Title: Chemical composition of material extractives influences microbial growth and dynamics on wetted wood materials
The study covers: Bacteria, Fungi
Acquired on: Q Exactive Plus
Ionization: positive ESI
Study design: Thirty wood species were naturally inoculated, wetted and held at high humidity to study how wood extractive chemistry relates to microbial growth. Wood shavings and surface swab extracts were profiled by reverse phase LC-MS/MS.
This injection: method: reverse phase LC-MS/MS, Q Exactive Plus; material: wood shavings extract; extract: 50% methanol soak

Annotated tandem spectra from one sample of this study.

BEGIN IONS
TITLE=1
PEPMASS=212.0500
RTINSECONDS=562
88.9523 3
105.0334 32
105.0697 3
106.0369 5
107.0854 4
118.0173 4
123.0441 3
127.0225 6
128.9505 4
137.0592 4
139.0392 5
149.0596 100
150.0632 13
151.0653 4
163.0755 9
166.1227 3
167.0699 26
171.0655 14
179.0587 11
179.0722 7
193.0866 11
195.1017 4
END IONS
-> No confident match or formula.

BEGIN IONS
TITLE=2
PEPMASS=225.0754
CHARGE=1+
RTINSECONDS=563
71.0128 43 C3H3O2+ loss of C8H10O3
73.0646 23 C4H9O+ loss of C7H4O4
81.0698 7 C6H9+ loss of C5H4O5
95.0492 54 C6H7O+ loss of C5H6O4
97.9687 9
99.0437 8 C5H7O2+ loss of C6H6O3
99.9690 11
113.9636 33
114.9562 31
115.9642 8
123.0438 54 C7H7O2+ loss of C4H6O3
125.0597 11 C7H9O2+ loss of C4H4O3
137.0594 29 C8H9O2+ loss of C3H4O3
137.9642 10
140.0468 35 C7H8O3+•
141.9584 39
143.9591 26
149.0232 32 C8H5O3+ loss of C3H8O2
150.0267 31
151.0392 9 C8H7O3+ loss of C3H6O2
151.0752 11 C9H11O2+ loss of C2H2O3
153.0543 13 C8H9O3+ loss of C3H4O2
154.0621 100 C8H10O3+•
155.0701 58 C8H11O3+ loss of C3H2O2
165.0548 23 C9H9O3+ loss of C2H4O2
167.0705 25 C9H11O3+ loss of C2H2O2
179.0710 22 C10H11O3+ loss of CH2O2
181.0494 27 C9H9O4+ loss of C2H4O
181.0861 9 C10H13O3+ loss of CO2
183.0655 12 C9H11O4+ loss of C2H2O
193.0478 17
195.0665 7
207.0649 9 C11H11O4+ loss of H2O
207.1018 9
209.0405 7
225.0748 42 precursor
END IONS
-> C11H13O5+; most likely C11H12O5 as [M+H]+. No structure assigned. Confidence 0.96.
Possible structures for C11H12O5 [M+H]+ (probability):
  1-(4-hydroxy-3,5-dimethoxy-phenyl)-propane-1,2-dione, COc1cc(C(=O)C(C)=O)cc(OC)c1O (0.06)
  (2,6-dimethoxyphenyl) 2-oxopropanoate, COc1cccc(OC)c1OC(=O)C(C)=O (0.04)
  3-(4-hydroxy-3,5-dimethoxyphenyl)-3-oxopropanal, COc1cc(C(=O)CC=O)cc(OC)c1O (0.03)
  other (0.87)

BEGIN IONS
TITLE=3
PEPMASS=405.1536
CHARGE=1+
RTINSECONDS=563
81.0333 9 C5H5O+
107.0492 9 C7H7O+
119.0491 8 C8H7O+
137.0594 47 C8H9O2+
145.0650 7 C10H9O+
147.0438 36 C9H7O2+
147.1915 5
149.0591 9 C9H9O2+
151.0392 58 C8H7O3+
151.0755 7 C9H11O2+
153.0547 25 C8H9O3+
161.0596 33 C10H9O2+
167.0698 72 C9H11O3+
173.0596 8 C11H9O2+
175.0748 11 C11H11O2+
177.0555 5
179.0701 63 C10H11O3+
181.0495 100 C9H9O4+
187.0751 6 C12H11O2+
189.0906 8 C12H13O2+
191.0704 34 C11H11O3+
195.0648 11 C10H11O4+
203.0701 63 C12H11O3+
204.0729 6
205.0861 12 C12H13O3+
206.1509 5
207.0660 25 C11H11O4+ loss of C10H14O4
208.0720 12
221.0798 8 C12H13O4+ loss of C9H12O4
233.0810 35 C13H13O4+ loss of C8H12O4
252.9349 5
277.0862 8 C18H13O3+ loss of C3H12O5
279.0974 6
316.0949 10 C17H16O6+•
325.1073 7 C19H17O5+ loss of C2H8O3
349.8710 5
END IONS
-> C21H25O8+; most likely C21H24O8 as [M+H]+. No structure assigned. Confidence 0.74.
Possible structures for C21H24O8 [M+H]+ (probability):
  COc1cc(C=CCO)ccc1OC(CO)C(=O)c1cc(OC)c(O)c(OC)c1 (in silico) (0.10)
  Nitidanin, COc1cc(C2Oc3cc(C=CCO)cc(OC)c3OC2CO)cc(OC)c1O (0.07)
  COc1cc(O)cc(C2OCC3(O)C(c4cc(OC)c(O)c(OC)c4)OCC23)c1 (0.05)
  other (0.78)
